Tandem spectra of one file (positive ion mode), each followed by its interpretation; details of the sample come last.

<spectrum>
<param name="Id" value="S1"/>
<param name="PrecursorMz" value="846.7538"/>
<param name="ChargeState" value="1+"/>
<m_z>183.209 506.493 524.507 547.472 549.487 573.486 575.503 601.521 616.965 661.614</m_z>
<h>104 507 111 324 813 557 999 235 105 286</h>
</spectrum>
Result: The ion is C53H100NO6+. Class: Glycerolipids. It comes off at 16.9 min.
Fragment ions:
- 661.614 = C43H81O4+
- 575.503 = C37H67O4+
- 573.486 = C37H65O4+
- 549.487 = C35H65O4+
- 547.472 = C35H63O4+
- 506.493 = C33H64NO2+

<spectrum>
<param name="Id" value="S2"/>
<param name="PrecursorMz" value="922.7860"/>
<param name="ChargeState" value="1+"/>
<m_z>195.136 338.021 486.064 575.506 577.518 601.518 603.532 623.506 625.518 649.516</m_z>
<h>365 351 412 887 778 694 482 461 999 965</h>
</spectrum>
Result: The ion is C59H104NO6+. Class: Glycerolipids. It comes off at 16.7 min.
Fragment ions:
- 625.518 = C41H69O4+
- 603.532 = C39H71O4+
- 601.518 = C39H69O4+
- 577.518 = C37H69O4+
- 575.506 = C40H65NO+•

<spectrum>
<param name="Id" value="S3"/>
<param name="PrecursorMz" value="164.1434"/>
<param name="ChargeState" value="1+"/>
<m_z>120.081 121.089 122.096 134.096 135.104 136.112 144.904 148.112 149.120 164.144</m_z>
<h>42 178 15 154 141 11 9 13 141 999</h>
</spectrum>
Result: Likely formula C11H17N ([M+H]+, ion C11H18N+). Class: Pyridines and derivatives. It comes off at 16.8 min.
Fragment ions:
- 164.144 = C11H18N+ precursor
- 149.120 = C10H15N+•
- 148.112 = C10H14N+ (CH4 lost)
- 136.112 = C9H14N+ (C2H4 lost)
- 135.104 = C9H13N+•
- 134.096 = C9H12N+ (C2H6 lost)
- 122.096 = C8H12N+ (C3H6 lost)
- 121.089 = C8H11N+•
- 120.081 = C8H10N+ (C3H8 lost)

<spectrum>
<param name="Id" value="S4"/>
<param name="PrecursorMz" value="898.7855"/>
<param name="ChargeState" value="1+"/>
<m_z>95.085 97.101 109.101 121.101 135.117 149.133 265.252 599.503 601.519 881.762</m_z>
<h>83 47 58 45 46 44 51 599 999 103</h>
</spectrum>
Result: [M+NH4]+ of TG 54:5, C57H100O6 (rule-based lipid annotation). It comes off at 16.7 min.
Fragment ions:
- 601.519 = C39H69O4+
- 599.503 = C39H67O4+
- 265.252 = C18H33O+
- 149.133 = C11H17+
- 135.117 = C10H15+
- 121.101 = C9H13+
- 109.101 = C8H13+
- 97.101 = C7H13+
- 95.085 = C7H11+

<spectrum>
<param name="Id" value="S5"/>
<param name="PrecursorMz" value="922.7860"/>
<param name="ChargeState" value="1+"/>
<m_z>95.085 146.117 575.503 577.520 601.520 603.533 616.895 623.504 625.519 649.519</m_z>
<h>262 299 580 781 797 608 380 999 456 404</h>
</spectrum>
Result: The ion is C59H104NO6+. Class: Glycerolipids. It comes off at 16.9 min.
Fragment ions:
- 649.519 = C43H69O4+
- 625.519 = C41H69O4+
- 623.504 = C41H67O4+
- 603.533 = C39H71O4+
- 601.520 = C39H69O4+
- 577.520 = C37H69O4+
- 575.503 = C37H67O4+
- 95.085 = C7H11+

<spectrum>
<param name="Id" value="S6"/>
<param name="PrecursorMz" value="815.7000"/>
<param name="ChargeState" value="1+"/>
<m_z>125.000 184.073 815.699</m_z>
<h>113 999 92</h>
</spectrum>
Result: Lipid: SM 42:1;O2 (C47H95N2O6P, [M+H]+). It comes off at 16.7 min.
Fragment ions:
- 815.699 = C47H96N2O6P+ precursor
- 184.073 = C5H15NO4P+
- 125.000 = C2H6O4P+

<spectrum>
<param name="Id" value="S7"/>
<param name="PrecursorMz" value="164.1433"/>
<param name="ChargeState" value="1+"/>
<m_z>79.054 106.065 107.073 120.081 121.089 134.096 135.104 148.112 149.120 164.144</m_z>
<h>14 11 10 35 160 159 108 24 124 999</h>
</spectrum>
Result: Likely formula C11H17N ([M+H]+, ion C11H18N+). Class: Pyridines and derivatives. It comes off at 17.0 min.
Fragment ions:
- 164.144 = C11H18N+ precursor
- 149.120 = C10H15N+•
- 148.112 = C10H14N+ (CH4 lost)
- 135.104 = C9H13N+•
- 134.096 = C9H12N+ (C2H6 lost)
- 121.089 = C8H11N+•
- 120.081 = C8H10N+ (C3H8 lost)
- 106.065 = C7H8N+ (C4H10 lost)
- 79.054 = C6H7+ (C5H11N lost)

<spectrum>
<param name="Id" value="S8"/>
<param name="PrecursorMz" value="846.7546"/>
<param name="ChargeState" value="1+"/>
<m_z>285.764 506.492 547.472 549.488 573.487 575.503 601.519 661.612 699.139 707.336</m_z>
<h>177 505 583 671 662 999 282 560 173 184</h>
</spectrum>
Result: The ion is C53H100NO6+. Class: Glycerolipids. It comes off at 16.8 min.
Fragment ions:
- 661.612 = C43H81O4+
- 601.519 = C39H69O4+
- 575.503 = C37H67O4+
- 573.487 = C37H65O4+
- 549.488 = C35H65O4+
- 547.472 = C35H63O4+
- 506.492 = C33H64NO2+

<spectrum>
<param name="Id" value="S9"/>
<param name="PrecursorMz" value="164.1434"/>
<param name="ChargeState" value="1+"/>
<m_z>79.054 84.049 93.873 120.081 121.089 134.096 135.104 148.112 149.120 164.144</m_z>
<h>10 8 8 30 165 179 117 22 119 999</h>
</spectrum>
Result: Likely formula C11H17N ([M+H]+, ion C11H18N+). Class: Pyridines and derivatives. It comes off at 16.9 min.
Fragment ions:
- 164.144 = C11H18N+ precursor
- 149.120 = C10H15N+•
- 148.112 = C10H14N+ (CH4 lost)
- 135.104 = C9H13N+•
- 134.096 = C9H12N+ (C2H6 lost)
- 121.089 = C8H11N+•
- 120.081 = C8H10N+ (C3H8 lost)
- 79.054 = C6H7+ (C5H11N lost)

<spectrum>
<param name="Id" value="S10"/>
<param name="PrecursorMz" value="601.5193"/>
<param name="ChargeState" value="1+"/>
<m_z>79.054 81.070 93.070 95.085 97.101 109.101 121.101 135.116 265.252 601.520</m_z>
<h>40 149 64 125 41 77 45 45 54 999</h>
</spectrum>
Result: The ion is C39H69O4+. Class: Glycerolipids. May be an in-source fragment of S4. It comes off at 16.7 min.
Fragment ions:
- 601.520 = C39H69O4+ precursor
- 265.252 = C18H33O+
- 135.116 = C10H15+
- 121.101 = C9H13+
- 109.101 = C8H13+
- 97.101 = C7H13+
- 95.085 = C7H11+
- 93.070 = C7H9+
- 81.070 = C6H9+
- 79.054 = C6H7+

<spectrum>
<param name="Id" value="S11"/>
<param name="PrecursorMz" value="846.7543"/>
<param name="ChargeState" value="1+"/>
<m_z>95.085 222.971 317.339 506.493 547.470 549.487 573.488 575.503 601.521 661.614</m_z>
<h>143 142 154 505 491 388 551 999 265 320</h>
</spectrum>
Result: The ion is C53H100NO6+. Class: Glycerolipids. It comes off at 16.9 min.
Fragment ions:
- 661.614 = C43H81O4+
- 575.503 = C37H67O4+
- 573.488 = C37H65O4+
- 549.487 = C35H65O4+
- 547.470 = C35H63O4+
- 506.493 = C33H64NO2+
- 95.085 = C7H11+

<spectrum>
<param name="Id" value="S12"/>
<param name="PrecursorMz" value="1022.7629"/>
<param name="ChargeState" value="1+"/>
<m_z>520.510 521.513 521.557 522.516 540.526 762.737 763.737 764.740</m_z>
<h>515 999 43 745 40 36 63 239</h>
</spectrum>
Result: Not annotated. It comes off at 17.0 min.

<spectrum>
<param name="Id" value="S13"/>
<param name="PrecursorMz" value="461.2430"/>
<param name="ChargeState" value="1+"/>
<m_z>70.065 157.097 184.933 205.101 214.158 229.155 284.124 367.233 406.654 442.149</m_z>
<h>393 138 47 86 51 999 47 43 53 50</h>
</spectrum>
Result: Likely formula C20H36N4O6S ([M+H]+, ion C20H37N4O6S+). Class: Carboxylic acids and derivatives. It comes off at 16.8 min.
Structure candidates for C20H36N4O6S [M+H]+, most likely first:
- CSCCC(NC(=O)C(N)C(C)O)C(=O)N1CCCC1C(=O)NC(CC(C)C)C(=O)O (in silico) 0.06
- CCC(C)C(NC(=O)C1CCCN1C(=O)C(CCSC)NC(=O)C(N)C(C)O)C(=O)O (in silico) 0.05
- other 0.89
Fragment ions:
- 284.124 = C12H18N3O5+
- 229.155 = C11H21N2O3+
- 214.158 = C15H20N+
- 157.097 = C7H13N2O2+
- 70.065 = C4H8N+

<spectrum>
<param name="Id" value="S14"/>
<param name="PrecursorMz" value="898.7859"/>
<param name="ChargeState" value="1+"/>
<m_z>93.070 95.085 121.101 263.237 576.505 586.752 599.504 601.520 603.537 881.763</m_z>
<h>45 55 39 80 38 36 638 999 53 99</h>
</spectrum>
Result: triacylglycerol; TG 54:5; C57H100O6; [M+NH4]+. It comes off at 17.0 min.
Fragment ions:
- 601.520 = C39H69O4+
- 599.504 = C39H67O4+
- 263.237 = C18H31O+
- 95.085 = C7H11+
- 93.070 = C7H9+

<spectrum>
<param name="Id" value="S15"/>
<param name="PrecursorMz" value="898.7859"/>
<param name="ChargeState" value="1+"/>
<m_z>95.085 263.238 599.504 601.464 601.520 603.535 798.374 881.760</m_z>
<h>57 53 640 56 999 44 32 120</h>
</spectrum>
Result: Level 3: TG 54:5 | C57H100O6 | [M+NH4]+. It comes off at 16.8 min.
Fragment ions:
- 881.760 = C57H101O6+ (NH3 lost)
- 603.535 = C39H71O4+
- 601.520 = C39H69O4+
- 599.504 = C39H67O4+
- 263.238 = C18H31O+
- 95.085 = C7H11+

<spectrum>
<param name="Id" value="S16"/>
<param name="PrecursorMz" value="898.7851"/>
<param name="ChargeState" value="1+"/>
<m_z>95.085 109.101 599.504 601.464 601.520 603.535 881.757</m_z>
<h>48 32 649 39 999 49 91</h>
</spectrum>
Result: Level 3: TG 54:5 | C57H100O6 | [M+NH4]+. It comes off at 16.8 min.
Fragment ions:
- 881.757 = C57H101O6+ (NH3 lost)
- 603.535 = C39H71O4+
- 601.520 = C39H69O4+
- 599.504 = C39H67O4+
- 95.085 = C7H11+

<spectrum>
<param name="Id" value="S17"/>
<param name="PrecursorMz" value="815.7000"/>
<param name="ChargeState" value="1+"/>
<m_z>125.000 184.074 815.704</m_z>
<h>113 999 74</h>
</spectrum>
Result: sphingomyelin; SM 42:1;O2; C47H95N2O6P; [M+H]+. It comes off at 17.0 min.
Fragment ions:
- 815.704 = C47H96N2O6P+ precursor
- 184.074 = C5H15NO4P+
- 125.000 = C2H6O4P+

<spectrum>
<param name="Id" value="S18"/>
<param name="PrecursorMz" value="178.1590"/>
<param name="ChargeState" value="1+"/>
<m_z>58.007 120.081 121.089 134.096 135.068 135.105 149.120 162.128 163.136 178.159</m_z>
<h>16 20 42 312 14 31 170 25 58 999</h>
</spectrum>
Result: Likely formula C12H19N ([M+H]+, ion C12H20N+). It comes off at 16.8 min.
Fragment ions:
- 178.159 = C12H20N+ precursor
- 163.136 = C11H17N+•
- 162.128 = C11H16N+ (CH4 lost)
- 149.120 = C10H15N+•
- 135.105 = C9H13N+•
- 134.096 = C9H12N+ (C3H8 lost)
- 121.089 = C8H11N+•
- 120.081 = C8H10N+ (C4H10 lost)

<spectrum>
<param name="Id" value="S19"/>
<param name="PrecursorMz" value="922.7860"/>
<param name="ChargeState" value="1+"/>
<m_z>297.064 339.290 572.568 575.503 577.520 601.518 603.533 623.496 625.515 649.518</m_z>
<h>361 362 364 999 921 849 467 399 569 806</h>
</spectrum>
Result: Tentative composition C59H104NO6+. It comes off at 17.0 min.
Fragment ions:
- 649.518 = C43H69O4+
- 603.533 = C39H71O4+
- 601.518 = C39H69O4+
- 577.520 = C37H69O4+
- 575.503 = C37H67O4+
- 339.290 = C21H39O3+

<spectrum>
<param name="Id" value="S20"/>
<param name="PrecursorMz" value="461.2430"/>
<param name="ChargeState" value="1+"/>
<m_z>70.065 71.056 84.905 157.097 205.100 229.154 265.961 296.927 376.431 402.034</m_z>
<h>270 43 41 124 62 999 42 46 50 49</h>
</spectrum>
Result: Likely formula C20H36N4O6S ([M+H]+, ion C20H37N4O6S+). Class: Carboxylic acids and derivatives. It comes off at 17.0 min.
Structure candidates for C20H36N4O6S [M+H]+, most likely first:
- CSCCC(NC(=O)C(N)C(C)O)C(=O)N1CCCC1C(=O)NC(CC(C)C)C(=O)O (in silico) 0.06
- CCC(C)C(NC(=O)C1CCCN1C(=O)C(CCSC)NC(=O)C(N)C(C)O)C(=O)O (in silico) 0.05
- other 0.89
Fragment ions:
- 229.154 = C11H21N2O3+
- 205.100 = C8H17N2O2S+
- 157.097 = C7H13N2O2+
- 70.065 = C4H8N+

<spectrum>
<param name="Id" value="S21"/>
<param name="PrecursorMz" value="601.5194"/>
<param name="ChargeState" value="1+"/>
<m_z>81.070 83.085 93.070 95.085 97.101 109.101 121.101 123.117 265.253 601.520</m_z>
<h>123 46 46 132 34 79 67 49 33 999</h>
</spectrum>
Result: The ion is C39H69O4+. Class: Glycerolipids. It comes off at 17.0 min.
Fragment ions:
- 601.520 = C39H69O4+ precursor
- 265.253 = C18H33O+
- 123.117 = C9H15+
- 121.101 = C9H13+
- 109.101 = C8H13+
- 97.101 = C7H13+
- 95.085 = C7H11+
- 93.070 = C7H9+
- 83.085 = C6H11+
- 81.070 = C6H9+

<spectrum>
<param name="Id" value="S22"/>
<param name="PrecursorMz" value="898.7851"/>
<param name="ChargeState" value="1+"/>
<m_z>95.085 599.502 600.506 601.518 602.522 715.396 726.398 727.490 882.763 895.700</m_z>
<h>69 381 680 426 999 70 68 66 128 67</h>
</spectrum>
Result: [M+NH4]+ of TG 54:5, C57H100O6 (rule-based lipid annotation). It comes off at 16.9 min.
Fragment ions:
- 601.518 = C39H69O4+
- 599.502 = C39H67O4+
- 95.085 = C7H11+

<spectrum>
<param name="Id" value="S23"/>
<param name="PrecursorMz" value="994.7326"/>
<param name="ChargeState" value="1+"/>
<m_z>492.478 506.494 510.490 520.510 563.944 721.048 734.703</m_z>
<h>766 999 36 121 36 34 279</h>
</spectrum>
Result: Not annotated. It comes off at 16.8 min.

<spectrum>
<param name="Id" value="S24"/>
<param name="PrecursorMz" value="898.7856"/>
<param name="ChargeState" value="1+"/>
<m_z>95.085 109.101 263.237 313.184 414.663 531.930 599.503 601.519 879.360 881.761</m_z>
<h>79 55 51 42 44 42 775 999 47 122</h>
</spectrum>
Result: Level 3: TG 54:5 | C57H100O6 | [M+NH4]+. It comes off at 16.9 min.
Fragment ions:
- 881.761 = C57H101O6+ (NH3 lost)
- 601.519 = C39H69O4+
- 599.503 = C39H67O4+
- 263.237 = C18H31O+
- 109.101 = C8H13+
- 95.085 = C7H11+

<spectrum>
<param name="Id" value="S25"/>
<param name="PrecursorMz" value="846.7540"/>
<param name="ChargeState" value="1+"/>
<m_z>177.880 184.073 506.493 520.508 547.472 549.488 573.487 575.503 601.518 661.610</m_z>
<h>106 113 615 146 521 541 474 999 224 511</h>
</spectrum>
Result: The ion is C53H100NO6+. Class: Glycerolipids. It comes off at 17.0 min.
Fragment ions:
- 601.518 = C39H69O4+
- 575.503 = C37H67O4+
- 573.487 = C37H65O4+
- 549.488 = C35H65O4+
- 547.472 = C35H63O4+
- 520.508 = C34H66NO2+
- 506.493 = C33H64NO2+
- 184.073 = C9H12O4+•

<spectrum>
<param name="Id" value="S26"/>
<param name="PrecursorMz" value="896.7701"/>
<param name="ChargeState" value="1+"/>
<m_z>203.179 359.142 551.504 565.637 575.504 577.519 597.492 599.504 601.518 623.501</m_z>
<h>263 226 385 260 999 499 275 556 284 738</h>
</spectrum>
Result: [M+NH4]+ of TG 54:6, C57H98O6 (rule-based lipid annotation). It comes off at 16.9 min.
Fragment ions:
- 623.501 = C41H67O4+
- 601.518 = C39H69O4+
- 599.504 = C39H67O4+
- 577.519 = C37H69O4+
- 575.504 = C37H67O4+
- 551.504 = C35H67O4+
- 203.179 = C15H23+

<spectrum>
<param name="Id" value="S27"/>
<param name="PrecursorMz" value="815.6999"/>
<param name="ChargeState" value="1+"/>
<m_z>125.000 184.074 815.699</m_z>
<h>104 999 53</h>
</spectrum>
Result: Level 3: SM 42:1;O2 | C47H95N2O6P | [M+H]+. It comes off at 16.8 min.
Fragment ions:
- 815.699 = C47H96N2O6P+ precursor
- 184.074 = C5H15NO4P+
- 125.000 = C2H6O4P+

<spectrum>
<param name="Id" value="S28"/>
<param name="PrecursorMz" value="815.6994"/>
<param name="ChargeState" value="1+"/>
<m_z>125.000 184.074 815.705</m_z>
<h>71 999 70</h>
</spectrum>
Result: SM 42:1;O2, C47H95N2O6P, [M+H]+; sphingomyelin by its class-specific fragments. Sum composition; the individual chains are not resolved. It comes off at 16.9 min.
Fragment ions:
- 815.705 = C47H96N2O6P+ precursor
- 184.074 = C5H15NO4P+
- 125.000 = C2H6O4P+

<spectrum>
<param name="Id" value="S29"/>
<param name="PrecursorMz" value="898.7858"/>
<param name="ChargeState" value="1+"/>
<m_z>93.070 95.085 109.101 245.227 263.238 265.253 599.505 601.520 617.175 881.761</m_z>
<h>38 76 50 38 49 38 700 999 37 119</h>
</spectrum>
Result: Lipid: TG 54:5 (C57H100O6, [M+NH4]+). It comes off at 16.9 min.
Fragment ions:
- 601.520 = C39H69O4+
- 599.505 = C39H67O4+
- 109.101 = C8H13+
- 95.085 = C7H11+

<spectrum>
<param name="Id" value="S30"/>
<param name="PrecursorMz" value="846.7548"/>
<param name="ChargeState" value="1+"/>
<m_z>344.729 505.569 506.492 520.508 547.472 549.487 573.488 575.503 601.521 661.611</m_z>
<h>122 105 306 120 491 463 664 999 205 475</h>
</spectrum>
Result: The ion is C53H100NO6+. Class: Glycerolipids. It comes off at 16.8 min.
Fragment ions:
- 661.611 = C43H81O4+
- 575.503 = C37H67O4+
- 573.488 = C37H65O4+
- 549.487 = C35H65O4+
- 547.472 = C35H63O4+
- 520.508 = C34H66NO2+
- 506.492 = C33H64NO2+
- 505.569 = C36H73+

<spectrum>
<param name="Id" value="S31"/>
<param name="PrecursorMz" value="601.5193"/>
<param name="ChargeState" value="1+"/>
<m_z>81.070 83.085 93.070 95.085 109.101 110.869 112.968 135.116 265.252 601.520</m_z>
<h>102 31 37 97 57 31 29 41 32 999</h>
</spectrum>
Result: Tentative composition C39H69O4+. It comes off at 16.9 min.
Fragment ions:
- 601.520 = C39H69O4+ precursor
- 265.252 = C18H33O+
- 135.116 = C10H15+
- 109.101 = C8H13+
- 95.085 = C7H11+
- 93.070 = C7H9+
- 83.085 = C6H11+
- 81.070 = C6H9+

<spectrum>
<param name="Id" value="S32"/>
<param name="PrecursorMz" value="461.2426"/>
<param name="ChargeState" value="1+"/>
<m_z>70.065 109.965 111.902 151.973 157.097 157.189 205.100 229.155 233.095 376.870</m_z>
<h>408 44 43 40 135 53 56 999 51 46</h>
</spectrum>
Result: Likely formula C20H36N4O6S ([M+H]+, ion C20H37N4O6S+). Class: Carboxylic acids and derivatives. It comes off at 16.7 min.
Structure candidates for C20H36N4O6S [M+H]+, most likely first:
- CSCCC(NC(=O)C(N)C(C)O)C(=O)N1CCCC1C(=O)NC(CC(C)C)C(=O)O (in silico) 0.06
- CCC(C)C(NC(=O)C1CCCN1C(=O)C(CCSC)NC(=O)C(N)C(C)O)C(=O)O (in silico) 0.05
- other 0.89
Fragment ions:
- 229.155 = C11H21N2O3+
- 157.097 = C7H13N2O2+
- 70.065 = C4H8N+

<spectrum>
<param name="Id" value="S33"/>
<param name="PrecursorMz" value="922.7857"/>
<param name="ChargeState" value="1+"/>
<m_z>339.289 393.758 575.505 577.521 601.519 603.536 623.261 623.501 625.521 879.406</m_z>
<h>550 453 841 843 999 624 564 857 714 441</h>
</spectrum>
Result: The ion is C59H104NO6+. Class: Glycerolipids. It comes off at 16.7 min.
Fragment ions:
- 603.536 = C39H71O4+
- 601.519 = C39H69O4+
- 577.521 = C40H67NO+•
- 575.505 = C40H65NO+•
- 339.289 = C21H39O3+

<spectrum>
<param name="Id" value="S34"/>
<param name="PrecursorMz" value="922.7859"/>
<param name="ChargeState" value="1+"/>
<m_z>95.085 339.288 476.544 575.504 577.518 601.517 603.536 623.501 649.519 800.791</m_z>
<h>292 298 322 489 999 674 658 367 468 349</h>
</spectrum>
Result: The ion is C59H104NO6+. Class: Glycerolipids. It comes off at 16.9 min.
Fragment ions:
- 649.519 = C43H69O4+
- 603.536 = C42H69NO+•
- 601.517 = C39H69O4+
- 577.518 = C37H69O4+
- 575.504 = C37H67O4+
- 339.288 = C21H39O3+
- 95.085 = C7H11+

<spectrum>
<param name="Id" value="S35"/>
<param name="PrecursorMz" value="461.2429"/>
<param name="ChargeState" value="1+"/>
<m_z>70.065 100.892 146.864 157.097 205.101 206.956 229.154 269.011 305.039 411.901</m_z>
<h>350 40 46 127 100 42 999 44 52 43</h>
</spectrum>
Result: Likely formula C20H36N4O6S ([M+H]+, ion C20H37N4O6S+). Class: Carboxylic acids and derivatives. It comes off at 16.8 min.
Structure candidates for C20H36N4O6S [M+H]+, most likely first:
- CSCCC(NC(=O)C(N)C(C)O)C(=O)N1CCCC1C(=O)NC(CC(C)C)C(=O)O (in silico) 0.06
- CCC(C)C(NC(=O)C1CCCN1C(=O)C(CCSC)NC(=O)C(N)C(C)O)C(=O)O (in silico) 0.05
- other 0.89
Fragment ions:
- 229.154 = C11H21N2O3+
- 157.097 = C7H13N2O2+
- 70.065 = C4H8N+

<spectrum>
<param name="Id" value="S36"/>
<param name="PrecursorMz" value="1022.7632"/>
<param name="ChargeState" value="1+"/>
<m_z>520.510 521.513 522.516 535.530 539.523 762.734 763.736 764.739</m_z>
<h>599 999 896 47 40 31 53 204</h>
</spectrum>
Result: Not annotated. It comes off at 16.9 min.

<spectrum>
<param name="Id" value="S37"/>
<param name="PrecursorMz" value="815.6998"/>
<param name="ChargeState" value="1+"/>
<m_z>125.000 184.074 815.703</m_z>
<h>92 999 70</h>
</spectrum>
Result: [M+H]+ of SM 42:1;O2, C47H95N2O6P (rule-based lipid annotation). It comes off at 16.7 min.
Fragment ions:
- 815.703 = C47H96N2O6P+ precursor
- 184.074 = C5H15NO4P+
- 125.000 = C2H6O4P+

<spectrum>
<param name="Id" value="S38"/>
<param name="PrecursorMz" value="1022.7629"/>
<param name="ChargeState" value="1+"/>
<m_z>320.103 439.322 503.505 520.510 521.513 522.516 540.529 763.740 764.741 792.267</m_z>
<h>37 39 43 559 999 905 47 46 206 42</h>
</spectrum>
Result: No annotation. It comes off at 17.0 min.

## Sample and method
Instrument: Orbitrap Fusion Lumos
Preparation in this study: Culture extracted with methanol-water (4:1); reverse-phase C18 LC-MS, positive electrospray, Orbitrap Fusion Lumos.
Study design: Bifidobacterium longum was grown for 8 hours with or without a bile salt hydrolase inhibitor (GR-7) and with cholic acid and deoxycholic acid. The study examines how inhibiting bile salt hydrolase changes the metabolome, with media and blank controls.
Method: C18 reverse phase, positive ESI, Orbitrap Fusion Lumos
Run type: pooled QC
Study: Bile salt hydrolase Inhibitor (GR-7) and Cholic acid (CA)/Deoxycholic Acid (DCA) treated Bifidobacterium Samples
